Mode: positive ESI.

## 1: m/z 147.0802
strong (>30%): 91.054 [C7H7+ loss of C3H4O] 119.085 [C9H11+ loss of CO] 147.080 [C10H11O+ (precursor)]
medium (5-30%): 92.057 105.070 [C8H9+ loss of C2H2O] 117.070 [C9H9+ loss of CH2O] 118.065 119.049 [C8H7O+ loss of C2H4] 120.089 129.070 [C10H9+ loss of H2O]
weak (<5%): 55.018 55.054 [C4H7+ loss of C6H4O] 56.965 69.033 69.070 70.972 79.054 [C6H7+ loss of C4H4O] 93.070 100.112 103.054 [C8H7+ loss of C2H4O] 105.033 106.065 107.049 [C7H7O+ loss of C3H4] 118.073 120.045 120.081 123.964 124.015 128.049 129.033 130.028 130.065 132.057
Identity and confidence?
Composition C10H11O+; not identified further. RT = 2.5 min

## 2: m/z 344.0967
strong (>30%): 81.033 [C5H5O+] 109.028 [C6H5O2+] 155.033 [C7H7O4+]
medium (5-30%): 127.039 [C6H7O3+] 137.023 [C7H5O3+] 173.044 [C7H9O5+] 344.097 [C14H18NO9+ (precursor)]
weak (<5%): 53.039 71.049 82.037 85.028 93.033 99.044 110.032 111.007 129.018 156.037 189.055 217.048 235.060 263.055 327.071
Which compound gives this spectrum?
Composition C14H18NO9+; not identified further. RT = 2.2 min

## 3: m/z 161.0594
strong (>30%): 133.065 [C9H9O+ loss of CO] 161.059 [C10H9O2+ (precursor)]
medium (5-30%): 105.070 [C8H9+ loss of C2O2] 117.070 [C9H9+ loss of CO2] 137.987 138.034 143.049 [C10H7O+ loss of H2O] 147.049
weak (<5%): 55.054 56.965 69.070 72.081 79.054 [C6H7+ loss of C4H2O2] 81.070 83.085 84.959 91.054 [C7H7+ loss of C3H2O2] 93.070 97.991 100.076 105.033 113.963 115.054 [C9H7+ loss of CH2O2] 116.001 118.122 119.049 [C8H7O+ loss of C2H2O] 119.085 120.044 121.065 129.038 131.974 133.101 134.059 134.068 138.044 138.986
What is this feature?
Composition C10H9O2+; not identified further. RT = 2.4 min

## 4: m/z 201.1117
strong (>30%): 109.101 119.085 [C9H11+ loss of CH6O4] 137.096 [C9H13O+ loss of CH2O2 + H2O] 155.106 [C9H15O2+ loss of CH2O2] 165.091 [C10H13O2+ loss of 2 H2O] 183.101 [C10H15O3+ loss of H2O] 201.112 [C10H17O4+ (precursor)]
medium (5-30%): 67.054 [C5H7+] 79.054 [C6H7+] 93.070 [C7H9+] 95.085 [C7H11+] 97.065 [C6H9O+] 111.080 [C7H11O+ loss of C3H6O3] 121.101 [C9H13+ loss of CH4O4] 123.044 147.080 [C10H11O+ loss of 3 H2O]
weak (<5%): 57.034 59.049 69.033 69.070 [C5H9+] 71.049 81.070 [C6H9+] 91.054 95.049 [C6H7O+] 99.044 [C5H7O2+] 109.065 [C7H9O+ loss of C3H8O3] 120.089 121.065 123.080 [C8H11O+ loss of C2H6O3] 129.070 138.099 139.111 [C9H15O+ loss of CH2O3] 141.054 156.110 166.094 184.105
Which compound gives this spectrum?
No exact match. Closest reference: Sebacic acid, O=C(O)CCCCCCCCC(=O)O ([M+H-H2O]+ 185.1172), shifted by +15.9949 (+O). Ion formula C10H17O4+. The formula is firmer than the structure. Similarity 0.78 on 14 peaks. RT = 2.3 min

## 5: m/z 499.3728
strong (>30%): 102.091 [C5H12NO+] 116.107 [C6H14NO+] 499.373 [C27H51N2O6+ (precursor)]
medium (5-30%): 84.081 [C5H10N+] 123.117 [C9H15+] 142.122 [C8H16NO+] 184.169 [C11H22NO+] 302.195 [C15H28NO5+]
weak (<5%): 58.065 62.060 76.076 81.070 [C6H9+] 103.094 117.110 128.107 [C7H14NO+] 198.185 [C12H24NO+] 316.211 [C16H30NO5+] 399.284 424.305
Identity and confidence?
Likely formula C27H50N2O6 ([M+H]+, ion C27H51N2O6+). RT = 2.4 min

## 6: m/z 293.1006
strong (>30%): 257.080 [C15H13O4+ loss of 2 H2O] 275.091 [C15H15O5+ loss of H2O] 293.099 [C15H17O6+ (precursor)]
medium (5-30%): 201.090 [C13H13O2+ loss of C2H4O4] 229.086 [C14H13O3+ loss of CH2O2 + H2O] 231.101 [C14H15O3+ loss of CH2O3] 235.057 258.084
weak (<5%): 69.034 [C4H5O+] 81.033 81.070 95.086 109.029 109.102 136.061 169.065 [C12H9O+] 191.032 191.107 [C12H15O2+] 197.060 [C13H9O2+ loss of C2H8O4] 198.067 203.107 [C13H15O2+ loss of C2H2O4] 211.075 [C14H11O2+ loss of CH6O4] 213.090 [C14H13O2+ loss of CH4O4] 214.062 215.069 219.065 219.101 225.054 [C14H9O3+ loss of CH8O3] 230.089 239.070 [C15H11O3+ loss of 3 H2O] 243.066 247.095 270.041 276.094 288.052
Best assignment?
Tentative: Altenuene (C15H16O6, [M+H]+), COc1cc(O)c2c(c1)C1=CC(O)C(O)CC1(C)OC2=O, or a close isomer. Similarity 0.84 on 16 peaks. RT = 2.2 min

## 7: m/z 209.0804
strong (>30%): 131.049 [C9H7O+ loss of C2H6O3] 159.044 [C10H7O2+ loss of CH6O2] 191.070 [C11H11O3+ loss of H2O]
medium (5-30%): 120.081 121.065 [C8H9O+ loss of C3H4O3] 147.080 [C10H11O+ loss of CH2O3] 163.075 [C10H11O2+ loss of CH2O2] 173.059 [C11H9O2+ loss of 2 H2O] 176.046 [C10H8O3+•] 177.054 [C10H9O3+ loss of CH4O] 192.074 209.080 [C11H13O4+ (precursor)]
weak (<5%): 55.054 84.960 87.044 91.054 93.070 107.049 121.101 124.073 135.080 143.997 145.065 [C10H9O+ loss of CH2O2 + H2O] 149.023 149.060 149.096 151.039 [C8H7O3+ loss of C3H6O] 157.992 160.048 163.111 164.016 167.070 [C9H11O3+ loss of C2H2O] 167.977 168.064 185.987 192.011
Best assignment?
Composition C11H13O4+; not identified further. RT = 2.3 min

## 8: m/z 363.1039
strong (>30%): 217.047 [C10H10NaO4+] 363.104 [C16H20NaO8+ (precursor)]
medium (5-30%): 169.047 [C6H10NaO4+]
weak (<5%): 71.049 81.033 [C5H5O+] 81.070 85.029 95.049 120.057 121.065 123.044 123.117 127.039 141.054 [C7H9O3+] 216.039 218.050 235.057 258.073 331.127
Best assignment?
Likely formula C16H20O8 ([M+Na]+, ion C16H20NaO8+). RT = 2.4 min

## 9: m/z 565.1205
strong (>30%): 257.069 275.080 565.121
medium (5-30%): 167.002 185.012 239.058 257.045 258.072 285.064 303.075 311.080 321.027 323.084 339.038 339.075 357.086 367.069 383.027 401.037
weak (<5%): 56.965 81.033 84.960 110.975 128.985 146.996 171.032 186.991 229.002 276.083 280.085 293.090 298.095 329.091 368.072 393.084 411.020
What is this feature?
No annotation. RT = 2.2 min

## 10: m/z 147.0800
strong (>30%): 91.054 [C7H7+ loss of C3H4O] 119.085 [C9H11+ loss of CO] 147.080 [C10H11O+ (precursor)]
medium (5-30%): 92.057 103.054 [C8H7+ loss of C2H4O] 105.070 [C8H9+ loss of C2H2O] 117.070 [C9H9+ loss of CH2O] 118.065 119.049 [C8H7O+ loss of C2H4] 120.088 129.070 [C10H9+ loss of H2O]
weak (<5%): 55.018 55.055 56.965 69.034 70.095 70.099 79.054 93.070 100.112 105.034 107.049 [C7H7O+ loss of C3H4] 118.073 120.044 120.081 123.964 124.015 128.049 130.028 132.057 137.096
Identity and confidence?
Composition C10H11O+; not identified further. Possibly an in-source product of scan 4. RT = 2.3 min

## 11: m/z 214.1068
strong (>30%): 172.096 [C8H14NO3+ loss of C2H2O]
medium (5-30%): 57.070 [C4H9+] 85.065 [C5H9O+] 86.096 [C5H12N+] 155.034 [C7H7O4+ loss of C3H9N] 155.070 [C8H11O3+ loss of C2H5NO] 214.107 [C10H16NO4+ (precursor)]
weak (<5%): 69.070 81.033 81.070 88.076 93.070 95.049 95.085 102.018 107.085 109.028 [C6H5O2+] 109.065 111.080 119.085 125.023 129.091 137.023 137.059 137.096 144.102 151.073 154.086 165.091 173.100 177.054 179.070 183.101 195.065 196.096 197.080 [C10H13O4+ loss of NH3]
Which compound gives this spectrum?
Composition C10H16NO4+; not identified further. RT = 2.4 min

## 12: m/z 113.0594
strong (>30%): 69.033 [C4H5O+ loss of C2H4O] 113.059 [C6H9O2+ (precursor)]
medium (5-30%): 67.054 [C5H7+ loss of CH2O2] 69.070 [C5H9+ loss of CO2] 71.049 [C4H7O+ loss of C2H2O] 72.937 79.054 90.948 95.049 [C6H7O+ loss of H2O] 96.081
weak (<5%): 53.003 55.018 55.054 57.034 [C3H5O+ loss of C3H4O] 65.039 68.049 68.058 68.997 [C3HO2+ loss of C3H8] 70.029 70.037 70.065 71.013 72.081 83.049 84.044 84.052 85.028 [C4H5O2+ loss of C2H4] 85.065 [C5H9O+ loss of CO] 86.060 86.096 95.013 95.085 96.008 97.028 97.064 108.958
Best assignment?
Composition C6H9O2+; not identified further. RT = 2.3 min.
Chance of each structure for C6H10O3 [M+H-H2O]+: (Hydroxyethyl)methacrylate, C=C(C)C(=O)OCCO, p=0.14 | other, p=0.86

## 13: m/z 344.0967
strong (>30%): 81.033 [C5H5O+] 109.028 [C6H5O2+] 155.034 [C7H7O4+]
medium (5-30%): 127.039 [C6H7O3+] 137.023 [C7H5O3+] 173.044 [C7H9O5+] 344.097 [C14H18NO9+ (precursor)]
weak (<5%): 53.039 71.049 82.037 85.028 89.060 93.033 99.044 110.032 111.007 113.023 129.018 133.086 138.027 156.037 189.054 217.049 219.065 235.060 263.055 327.069
Best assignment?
Composition C14H18NO9+; not identified further. RT = 2.4 min

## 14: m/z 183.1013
strong (>30%): 121.065 [C8H9O+ loss of C2H6O2]
medium (5-30%): 79.054 [C6H7+] 119.085 [C9H11+ loss of CH2O2 + H2O] 122.068 147.080 [C10H11O+ loss of 2 H2O] 165.091 [C10H13O2+ loss of H2O] 183.101 [C10H15O3+ (precursor)]
weak (<5%): 59.049 [C3H7O+] 91.054 [C7H7+ loss of C3H8O3] 93.070 [C7H9+ loss of C3H6O3] 95.085 [C7H11+ loss of C3H4O3] 109.101 [C8H13+ loss of C2H2O3] 113.963 121.100 [C9H13+ loss of CH2O3] 123.044 123.080 [C8H11O+ loss of C2H4O2] 131.974 137.096 [C9H13O+ loss of CH2O2] 139.075 166.095
What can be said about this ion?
Level 3: related to the [M+H]+ ion of 3-phenyllactic acid, O=C(O)C(O)Cc1ccccc1, with +CH4 (+16.0313 Da). Formula C10H14O3, [M+H]+. The scaffold is a hypothesis. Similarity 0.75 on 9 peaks. RT = 2.4 min

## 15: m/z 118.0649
strong (>30%): 91.054 [C7H7+ loss of HCN] 118.065 [C8H8N+ (precursor)]
medium (5-30%): 53.039 [C4H5+ loss of C4H3N] 95.049 105.044
weak (<5%): 51.023 55.054 57.070 60.045 72.081 77.038 [C6H5+ loss of C2H3N] 79.054 81.033 96.052 100.075 103.054 115.054
Best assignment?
Composition C8H8N+; not identified further. RT = 2.4 min

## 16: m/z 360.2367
strong (>30%): 146.117 [C7H16NO2+] 360.237 [C18H34NO6+ (precursor)]
medium (5-30%): 81.033 [C5H5O+] 81.070 [C6H9+] 102.091 [C5H12NO+] 106.086 [C4H12NO2+] 116.107 [C6H14NO+] 123.116 [C9H15+] 159.065 [C7H11O4+] 220.118 [C9H18NO5+] 260.149 [C12H22NO5+] 319.078
weak (<5%): 62.060 67.054 83.049 84.081 [C5H10N+] 86.096 87.044 95.049 95.085 [C7H11+] 107.085 109.028 109.101 [C8H13+] 115.039 [C5H7O3+] 121.101 123.044 135.044 139.039 141.055 172.133 174.022 189.165 245.091 261.153 278.051 338.073
Annotation?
Likely formula C18H33NO6 ([M+H]+, ion C18H34NO6+). Likely class: Fatty Acyls. RT = 2.5 min.
Chance of each structure for C18H33NO6 [M+H]+: COC(=O)CCC(=O)OCCOCCN1C(C)(C)CC(O)CC1(C)C (in silico), p=0.13 | COC(=O)CCC(=O)OC1CC(C)(C)N(OCC(C)(C)O)C(C)(C)C1, p=0.07 | other, p=0.80

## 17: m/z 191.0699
strong (>30%): 173.059 [C11H9O2+ loss of H2O] 191.070 [C11H11O3+ (precursor)]
medium (5-30%): 121.065 [C8H9O+ loss of C3H2O2] 145.064 [C10H9O+ loss of CH2O2] 163.075 [C10H11O2+ loss of CO] 167.977
weak (<5%): 55.018 91.054 [C7H7+] 107.049 [C7H7O+ loss of C4H4O2] 115.053 [C9H7+ loss of C2H4O3] 116.966 117.070 [C9H9+ loss of C2H2O3] 131.049 [C9H7O+ loss of C2H4O2] 133.065 [C9H9O+ loss of C2H2O2] 135.080 [C9H11O+ loss of C2O2] 139.982 145.101 146.059 146.068 149.023 154.969 159.044 161.059 163.039 [C9H7O3+ loss of C2H4] 164.079 174.055 176.046
Best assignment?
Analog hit: Pyrenocine A | CC=CC(=O)c1c(OC)cc(=O)oc1C | [M+H]+ | delta -18.0106 | -H2O. That gives C11H11O3+. Reads as water lost: an anhydro form, or an in-source dehydration ion of the same compound. The scaffold is a hypothesis. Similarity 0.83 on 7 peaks. RT = 2.3 min

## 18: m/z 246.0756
strong (>30%): 200.070 [C12H10NO2+ loss of CH2O2] 228.065 [C13H10NO3+ loss of H2O] 246.075 [C13H12NO4+ (precursor)]
medium (5-30%): 201.073 205.083 229.068
Best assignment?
Likely formula C13H11NO4 ([M+H]+, ion C13H12NO4+). RT = 2.3 min

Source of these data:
Organism or sample type: Alternaria
Mass spectrometer: Q Exactive
Study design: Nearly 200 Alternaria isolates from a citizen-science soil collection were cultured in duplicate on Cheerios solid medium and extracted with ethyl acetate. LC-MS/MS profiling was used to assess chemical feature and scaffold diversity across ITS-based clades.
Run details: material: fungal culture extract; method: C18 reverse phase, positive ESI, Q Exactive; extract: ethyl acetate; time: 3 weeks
Title: Chemical and Genetic Fungal Diversity
